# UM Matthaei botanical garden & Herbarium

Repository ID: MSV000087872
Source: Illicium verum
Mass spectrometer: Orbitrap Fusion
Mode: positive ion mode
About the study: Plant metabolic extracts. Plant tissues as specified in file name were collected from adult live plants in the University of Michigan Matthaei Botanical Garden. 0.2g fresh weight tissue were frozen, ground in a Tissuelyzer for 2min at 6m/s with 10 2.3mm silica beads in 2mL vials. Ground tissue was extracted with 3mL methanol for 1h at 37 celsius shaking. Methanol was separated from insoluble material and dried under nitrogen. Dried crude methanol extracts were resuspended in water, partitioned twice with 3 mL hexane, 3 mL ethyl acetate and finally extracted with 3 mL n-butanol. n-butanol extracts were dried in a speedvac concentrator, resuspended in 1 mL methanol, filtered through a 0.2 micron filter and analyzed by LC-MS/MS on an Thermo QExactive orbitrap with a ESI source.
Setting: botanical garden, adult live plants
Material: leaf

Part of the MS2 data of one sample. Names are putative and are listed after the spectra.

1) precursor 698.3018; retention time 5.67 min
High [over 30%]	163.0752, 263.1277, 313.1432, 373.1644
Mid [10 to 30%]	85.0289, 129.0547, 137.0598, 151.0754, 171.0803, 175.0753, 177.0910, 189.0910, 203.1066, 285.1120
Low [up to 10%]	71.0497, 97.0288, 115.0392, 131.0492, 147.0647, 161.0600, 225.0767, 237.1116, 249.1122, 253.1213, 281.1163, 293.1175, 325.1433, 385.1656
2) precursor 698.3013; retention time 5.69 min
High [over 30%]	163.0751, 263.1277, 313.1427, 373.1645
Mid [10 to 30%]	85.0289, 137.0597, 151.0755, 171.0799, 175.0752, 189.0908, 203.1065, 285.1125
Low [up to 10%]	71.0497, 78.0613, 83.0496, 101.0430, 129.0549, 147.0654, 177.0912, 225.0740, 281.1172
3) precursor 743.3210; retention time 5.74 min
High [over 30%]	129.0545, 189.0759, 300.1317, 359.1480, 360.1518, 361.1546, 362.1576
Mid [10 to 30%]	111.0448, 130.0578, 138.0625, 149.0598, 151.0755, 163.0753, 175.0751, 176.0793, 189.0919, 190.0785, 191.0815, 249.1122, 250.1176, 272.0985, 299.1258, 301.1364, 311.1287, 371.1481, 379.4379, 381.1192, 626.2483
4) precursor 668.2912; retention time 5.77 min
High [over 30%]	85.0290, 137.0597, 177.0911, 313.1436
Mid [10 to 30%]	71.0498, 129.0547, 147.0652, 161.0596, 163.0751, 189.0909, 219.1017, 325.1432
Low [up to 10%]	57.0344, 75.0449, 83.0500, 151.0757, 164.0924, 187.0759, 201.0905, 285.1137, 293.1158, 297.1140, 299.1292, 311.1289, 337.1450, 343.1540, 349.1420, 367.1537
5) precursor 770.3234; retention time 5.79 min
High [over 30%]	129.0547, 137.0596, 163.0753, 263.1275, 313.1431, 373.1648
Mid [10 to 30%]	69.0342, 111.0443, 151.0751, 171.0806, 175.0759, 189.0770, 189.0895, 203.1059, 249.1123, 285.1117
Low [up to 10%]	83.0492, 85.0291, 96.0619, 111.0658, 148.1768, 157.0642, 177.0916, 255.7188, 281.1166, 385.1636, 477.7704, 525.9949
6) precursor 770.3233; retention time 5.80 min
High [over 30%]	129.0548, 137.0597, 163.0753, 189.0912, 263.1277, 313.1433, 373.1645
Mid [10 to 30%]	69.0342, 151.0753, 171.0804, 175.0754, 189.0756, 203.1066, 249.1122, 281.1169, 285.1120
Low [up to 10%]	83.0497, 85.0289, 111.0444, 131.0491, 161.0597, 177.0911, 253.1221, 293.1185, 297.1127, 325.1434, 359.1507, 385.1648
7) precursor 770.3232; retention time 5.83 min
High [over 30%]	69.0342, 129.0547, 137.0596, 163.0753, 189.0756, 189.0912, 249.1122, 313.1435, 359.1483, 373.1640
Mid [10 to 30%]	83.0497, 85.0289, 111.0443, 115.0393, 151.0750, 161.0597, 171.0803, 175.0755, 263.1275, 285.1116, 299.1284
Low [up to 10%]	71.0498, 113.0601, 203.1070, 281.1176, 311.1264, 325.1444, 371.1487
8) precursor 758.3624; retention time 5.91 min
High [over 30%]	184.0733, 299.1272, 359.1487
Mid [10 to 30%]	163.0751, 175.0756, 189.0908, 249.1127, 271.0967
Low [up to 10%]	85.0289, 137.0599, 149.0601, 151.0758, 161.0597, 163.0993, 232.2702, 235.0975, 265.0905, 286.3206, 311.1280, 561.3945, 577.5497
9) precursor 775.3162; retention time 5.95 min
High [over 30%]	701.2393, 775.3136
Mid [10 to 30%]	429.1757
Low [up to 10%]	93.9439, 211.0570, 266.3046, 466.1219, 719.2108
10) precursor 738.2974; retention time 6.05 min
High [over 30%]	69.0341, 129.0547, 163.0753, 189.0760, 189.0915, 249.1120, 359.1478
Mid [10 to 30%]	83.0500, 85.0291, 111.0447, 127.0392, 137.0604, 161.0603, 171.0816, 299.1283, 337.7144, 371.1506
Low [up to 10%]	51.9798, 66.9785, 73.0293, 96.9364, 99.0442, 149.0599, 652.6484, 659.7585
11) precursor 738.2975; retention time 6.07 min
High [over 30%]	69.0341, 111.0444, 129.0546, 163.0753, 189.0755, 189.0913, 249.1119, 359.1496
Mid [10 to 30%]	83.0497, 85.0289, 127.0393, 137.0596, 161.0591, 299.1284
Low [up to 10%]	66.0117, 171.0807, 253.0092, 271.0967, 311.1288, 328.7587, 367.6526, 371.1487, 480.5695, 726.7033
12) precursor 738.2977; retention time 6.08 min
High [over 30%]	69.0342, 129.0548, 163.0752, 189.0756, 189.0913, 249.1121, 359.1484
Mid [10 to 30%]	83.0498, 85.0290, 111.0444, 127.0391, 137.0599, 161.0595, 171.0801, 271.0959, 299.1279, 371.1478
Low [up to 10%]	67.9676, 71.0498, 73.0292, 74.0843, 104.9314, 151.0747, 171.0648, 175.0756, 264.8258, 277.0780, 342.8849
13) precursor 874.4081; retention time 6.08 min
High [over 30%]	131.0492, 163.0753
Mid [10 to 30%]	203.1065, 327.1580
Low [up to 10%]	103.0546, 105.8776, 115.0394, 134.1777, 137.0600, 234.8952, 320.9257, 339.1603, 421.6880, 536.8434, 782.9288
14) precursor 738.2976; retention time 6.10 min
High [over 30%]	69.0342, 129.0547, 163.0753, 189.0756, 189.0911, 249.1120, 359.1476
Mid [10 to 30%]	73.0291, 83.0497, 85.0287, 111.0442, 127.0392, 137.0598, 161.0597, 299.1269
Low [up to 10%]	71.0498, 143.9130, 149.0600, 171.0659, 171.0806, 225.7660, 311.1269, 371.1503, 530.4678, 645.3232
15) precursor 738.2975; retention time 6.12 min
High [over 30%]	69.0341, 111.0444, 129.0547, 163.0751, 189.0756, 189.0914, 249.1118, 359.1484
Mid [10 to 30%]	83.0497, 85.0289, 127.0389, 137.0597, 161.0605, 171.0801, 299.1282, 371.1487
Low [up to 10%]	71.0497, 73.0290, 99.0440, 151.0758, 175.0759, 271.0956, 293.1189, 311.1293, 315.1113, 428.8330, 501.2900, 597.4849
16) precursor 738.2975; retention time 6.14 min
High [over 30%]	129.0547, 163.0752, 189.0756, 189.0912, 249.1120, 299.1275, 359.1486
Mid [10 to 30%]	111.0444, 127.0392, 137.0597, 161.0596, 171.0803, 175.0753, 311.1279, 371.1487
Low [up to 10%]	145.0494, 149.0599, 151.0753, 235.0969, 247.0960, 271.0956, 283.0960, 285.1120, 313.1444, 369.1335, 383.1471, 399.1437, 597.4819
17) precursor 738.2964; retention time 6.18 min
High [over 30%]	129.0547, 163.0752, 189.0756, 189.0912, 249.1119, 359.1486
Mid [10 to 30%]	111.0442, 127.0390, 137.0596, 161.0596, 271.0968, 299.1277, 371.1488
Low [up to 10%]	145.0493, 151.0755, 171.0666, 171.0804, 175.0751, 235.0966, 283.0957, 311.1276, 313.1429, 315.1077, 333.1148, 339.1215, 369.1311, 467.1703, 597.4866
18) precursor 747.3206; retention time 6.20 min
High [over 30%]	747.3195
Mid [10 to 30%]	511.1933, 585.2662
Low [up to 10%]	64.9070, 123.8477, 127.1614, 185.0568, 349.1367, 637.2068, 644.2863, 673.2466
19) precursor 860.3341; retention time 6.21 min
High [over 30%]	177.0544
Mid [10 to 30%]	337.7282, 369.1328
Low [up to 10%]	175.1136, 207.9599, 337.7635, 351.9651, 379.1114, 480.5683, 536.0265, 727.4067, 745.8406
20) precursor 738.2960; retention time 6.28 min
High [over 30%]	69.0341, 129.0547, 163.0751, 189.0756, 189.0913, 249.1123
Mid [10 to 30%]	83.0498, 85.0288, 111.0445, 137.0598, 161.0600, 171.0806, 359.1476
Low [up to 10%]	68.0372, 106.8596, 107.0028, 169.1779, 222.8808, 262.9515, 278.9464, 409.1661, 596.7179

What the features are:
1 (698.3018): C33H48NO15+; most likely C33H44O15 as [M+NH4]+. No structure assigned. Confidence 0.99.
Peaks: 71.0497 = C4H7O+ | 85.0289 = C4H5O2+ | 129.0547 = C6H9O3+ | 151.0754 = C9H11O2+ | 163.0752 = C10H11O2+ | 171.0803 = C12H11O+ | 175.0753 = C11H11O2+ | 177.0910 = C11H13O2+ | 189.0910 = C12H13O2+ | 203.1066 = C13H15O2+ | 249.1122 = C14H17O4+ | 263.1277 = C15H19O4+ | 281.1163 = C18H17O3+ | 285.1120 = C17H17O4+ | 313.1432 = C19H21O4+ | 373.1644 = C21H25O6+ | 385.1656 = C22H25O6+
2 (698.3013): C33H48NO15+; most likely C33H44O15 as [M+NH4]+. No structure assigned. Confidence 0.99.
Peaks: 71.0497 = C4H7O+ | 85.0289 = C4H5O2+ | 129.0549 = C6H9O3+ | 147.0654 = C6H11O4+ | 151.0755 = C9H11O2+ | 163.0751 = C10H11O2+ | 171.0799 = C12H11O+ | 175.0752 = C11H11O2+ | 177.0912 = C11H13O2+ | 189.0908 = C12H13O2+ | 203.1065 = C13H15O2+ | 263.1277 = C15H19O4+ | 281.1172 = C18H17O3+ | 285.1125 = C17H17O4+ | 313.1427 = C19H21O4+ | 373.1645 = C21H25O6+
3 (743.3210): Unassigned.
4 (668.2912): C32H46NO14+; most likely C32H42O14 as [M+NH4]+. No structure assigned.
Peaks: 71.0498 = C4H7O+ | 85.0290 = C4H5O2+ | 129.0547 = C6H9O3+ | 147.0652 = C6H11O4+ | 151.0757 = C9H11O2+ | 161.0596 = C10H9O2+ | 163.0751 = C10H11O2+ | 164.0924 = C6H14NO4+ | 177.0911 = C11H13O2+ | 187.0759 = C12H11O2+ | 189.0909 = C12H13O2+ | 201.0905 = C13H13O2+ | 219.1017 = C13H15O3+ | 285.1137 = C17H17O4+ | 293.1158 = C19H17O3+ | 299.1292 = C18H19O4+ | 311.1289 = C19H19O4+ | 313.1436 = C19H21O4+ | 325.1432 = C20H21O4+ | 337.1450 = C21H21O4+
5 (770.3234): C36H52NO17+; most likely C36H48O17 as [M+NH4]+. No structure assigned. Confidence 0.97.
Peaks: 69.0342 = C4H5O+ | 83.0492 = C5H7O+ | 85.0291 = C4H5O2+ | 111.0443 = C6H7O2+ | 129.0547 = C6H9O3+ | 151.0751 = C9H11O2+ | 157.0642 = C11H9O+ | 163.0753 = C10H11O2+ | 171.0806 = C12H11O+ | 175.0759 = C11H11O2+ | 177.0916 = C11H13O2+ | 189.0770 = C8H13O5+ | 203.1059 = C13H15O2+ | 249.1123 = C14H17O4+ | 263.1275 = C15H19O4+ | 281.1166 = C18H17O3+ | 285.1117 = C17H17O4+ | 313.1431 = C19H21O4+ | 373.1648 = C21H25O6+ | 385.1636 = C22H25O6+
6 (770.3233): C36H52NO17+; most likely C36H48O17 as [M+NH4]+. No structure assigned.
Peaks: 69.0342 = C4H5O+ | 83.0497 = C5H7O+ | 85.0289 = C4H5O2+ | 111.0444 = C6H7O2+ | 129.0548 = C6H9O3+ | 151.0753 = C9H11O2+ | 161.0597 = C10H9O2+ | 163.0753 = C10H11O2+ | 171.0804 = C12H11O+ | 175.0754 = C11H11O2+ | 177.0911 = C11H13O2+ | 189.0756 = C8H13O5+ | 189.0912 = C12H13O2+ | 203.1066 = C13H15O2+ | 249.1122 = C14H17O4+ | 253.1221 = C17H17O2+ | 263.1277 = C15H19O4+ | 281.1169 = C18H17O3+ | 285.1120 = C17H17O4+ | 313.1433 = C19H21O4+ | 373.1645 = C21H25O6+ | 385.1648 = C22H25O6+
7 (770.3232): C36H52NO17+; most likely C36H48O17 as [M+NH4]+. No structure assigned.
Peaks: 69.0342 = C4H5O+ | 71.0498 = C4H7O+ | 83.0497 = C5H7O+ | 85.0289 = C4H5O2+ | 111.0443 = C6H7O2+ | 113.0601 = C6H9O2+ | 115.0393 = C5H7O3+ | 129.0547 = C6H9O3+ | 151.0750 = C9H11O2+ | 161.0597 = C10H9O2+ | 163.0753 = C10H11O2+ | 171.0803 = C12H11O+ | 175.0755 = C11H11O2+ | 189.0756 = C8H13O5+ | 189.0912 = C12H13O2+ | 203.1070 = C13H15O2+ | 249.1122 = C14H17O4+ | 263.1275 = C15H19O4+ | 281.1176 = C18H17O3+ | 285.1116 = C17H17O4+ | 299.1284 = C18H19O4+ | 311.1264 = C19H19O4+ | 313.1435 = C19H21O4+ | 325.1444 = C20H21O4+ | 359.1483 = C20H23O6+ | 371.1487 = C21H23O6+ | 373.1640 = C21H25O6+
8 (758.3624): No confident match or formula.
9 (775.3162): No annotation.
10 (738.2974): C35H48NO16+; most likely C35H44O16 as [M+NH4]+. No structure assigned. Confidence 0.99.
Peaks: 69.0341 = C4H5O+ | 73.0293 = C3H5O2+ | 83.0500 = C5H7O+ | 85.0291 = C4H5O2+ | 99.0442 = C5H7O2+ | 111.0447 = C6H7O2+ | 127.0392 = C6H7O3+ | 129.0547 = C6H9O3+ | 149.0599 = C9H9O2+ | 161.0603 = C10H9O2+ | 163.0753 = C10H11O2+ | 171.0816 = C12H11O+ | 189.0760 = C8H13O5+ | 189.0915 = C12H13O2+ | 249.1120 = C14H17O4+ | 299.1283 = C18H19O4+ | 359.1478 = C20H23O6+ | 371.1506 = C21H23O6+
11 (738.2975): C35H48NO16+; most likely C35H44O16 as [M+NH4]+. No structure assigned.
Peaks: 69.0341 = C4H5O+ | 83.0497 = C5H7O+ | 85.0289 = C4H5O2+ | 111.0444 = C6H7O2+ | 127.0393 = C6H7O3+ | 129.0546 = C6H9O3+ | 161.0591 = C10H9O2+ | 163.0753 = C10H11O2+ | 171.0807 = C12H11O+ | 189.0755 = C8H13O5+ | 189.0913 = C12H13O2+ | 249.1119 = C14H17O4+ | 271.0967 = C16H15O4+ | 299.1284 = C18H19O4+ | 311.1288 = C19H19O4+ | 359.1496 = C20H23O6+ | 371.1487 = C21H23O6+
12 (738.2977): C35H48NO16+; most likely C35H44O16 as [M+NH4]+. No structure assigned.
Peaks: 69.0342 = C4H5O+ | 71.0498 = C4H7O+ | 73.0292 = C3H5O2+ | 83.0498 = C5H7O+ | 85.0290 = C4H5O2+ | 111.0444 = C6H7O2+ | 127.0391 = C6H7O3+ | 129.0548 = C6H9O3+ | 151.0747 = C9H11O2+ | 161.0595 = C10H9O2+ | 163.0752 = C10H11O2+ | 171.0648 = C8H11O4+ | 171.0801 = C12H11O+ | 175.0756 = C11H11O2+ | 189.0756 = C8H13O5+ | 189.0913 = C12H13O2+ | 249.1121 = C14H17O4+ | 271.0959 = C16H15O4+ | 277.0780 = C7H17O11+ | 299.1279 = C18H19O4+ | 359.1484 = C20H23O6+ | 371.1478 = C21H23O6+
13 (874.4081): Unassigned.
14 (738.2976): C35H48NO16+; most likely C35H44O16 as [M+NH4]+. No structure assigned.
Peaks: 69.0342 = C4H5O+ | 71.0498 = C4H7O+ | 73.0291 = C3H5O2+ | 83.0497 = C5H7O+ | 85.0287 = C4H5O2+ | 111.0442 = C6H7O2+ | 127.0392 = C6H7O3+ | 129.0547 = C6H9O3+ | 149.0600 = C9H9O2+ | 161.0597 = C10H9O2+ | 163.0753 = C10H11O2+ | 171.0659 = C8H11O4+ | 171.0806 = C12H11O+ | 189.0756 = C8H13O5+ | 189.0911 = C12H13O2+ | 249.1120 = C14H17O4+ | 299.1269 = C18H19O4+ | 311.1269 = C19H19O4+ | 359.1476 = C20H23O6+ | 371.1503 = C21H23O6+
15 (738.2975): C35H48NO16+; most likely C35H44O16 as [M+NH4]+. No structure assigned. Confidence 0.99.
Peaks: 69.0341 = C4H5O+ | 71.0497 = C4H7O+ | 73.0290 = C3H5O2+ | 83.0497 = C5H7O+ | 85.0289 = C4H5O2+ | 99.0440 = C5H7O2+ | 111.0444 = C6H7O2+ | 127.0389 = C6H7O3+ | 129.0547 = C6H9O3+ | 151.0758 = C9H11O2+ | 161.0605 = C10H9O2+ | 163.0751 = C10H11O2+ | 171.0801 = C12H11O+ | 175.0759 = C11H11O2+ | 189.0756 = C8H13O5+ | 189.0914 = C12H13O2+ | 249.1118 = C14H17O4+ | 271.0956 = C16H15O4+ | 293.1189 = C19H17O3+ | 299.1282 = C18H19O4+ | 311.1293 = C19H19O4+ | 359.1484 = C20H23O6+ | 371.1487 = C21H23O6+
16 (738.2975): C35H48NO16+; most likely C35H44O16 as [M+NH4]+. No structure assigned.
Peaks: 111.0444 = C6H7O2+ | 127.0392 = C6H7O3+ | 129.0547 = C6H9O3+ | 145.0494 = C6H9O4+ | 149.0599 = C9H9O2+ | 151.0753 = C9H11O2+ | 161.0596 = C10H9O2+ | 163.0752 = C10H11O2+ | 171.0803 = C12H11O+ | 175.0753 = C11H11O2+ | 189.0756 = C8H13O5+ | 189.0912 = C12H13O2+ | 235.0969 = C13H15O4+ | 249.1120 = C14H17O4+ | 271.0956 = C16H15O4+ | 283.0960 = C17H15O4+ | 299.1275 = C18H19O4+ | 311.1279 = C19H19O4+ | 359.1486 = C20H23O6+ | 369.1335 = C21H21O6+ | 371.1487 = C21H23O6+
17 (738.2964): C35H48NO16+; most likely C35H44O16 as [M+NH4]+. No structure assigned. Confidence 0.97.
Peaks: 111.0442 = C6H7O2+ | 127.0390 = C6H7O3+ | 129.0547 = C6H9O3+ | 151.0755 = C9H11O2+ | 161.0596 = C10H9O2+ | 163.0752 = C10H11O2+ | 171.0804 = C12H11O+ | 175.0751 = C11H11O2+ | 189.0756 = C8H13O5+ | 189.0912 = C12H13O2+ | 235.0966 = C13H15O4+ | 249.1119 = C14H17O4+ | 271.0968 = C16H15O4+ | 283.0957 = C17H15O4+ | 299.1277 = C18H19O4+ | 311.1276 = C19H19O4+ | 313.1429 = C19H21O4+ | 315.1077 = C14H19O8+ | 359.1486 = C20H23O6+ | 371.1488 = C21H23O6+
18 (747.3206): Composition C36H52NaO15+; not identified further. Confidence 0.91.
Peaks: 185.0568 = C10H10NaO2+ | 511.1933 = C26H32NaO9+ | 585.2662 = C30H42NaO10+ loss of C6H10O5 | 673.2466 = C32H42NaO14+ loss of C4H10O | 747.3195 = C36H52NaO15+ precursor
19 (860.3341): Unassigned.
20 (738.2960): C35H48NO16+; most likely C35H44O16 as [M+NH4]+. No structure assigned.
Peaks: 69.0341 = C4H5O+ | 83.0498 = C5H7O+ | 85.0288 = C4H5O2+ | 111.0445 = C6H7O2+ | 129.0547 = C6H9O3+ | 161.0600 = C10H9O2+ | 163.0751 = C10H11O2+ | 171.0806 = C12H11O+ | 189.0756 = C8H13O5+ | 189.0913 = C12H13O2+ | 249.1123 = C14H17O4+ | 262.9515 = C3H3O14+ | 278.9464 = C3H3O15+ | 359.1476 = C20H23O6+ | 409.1661 = C24H25O6+
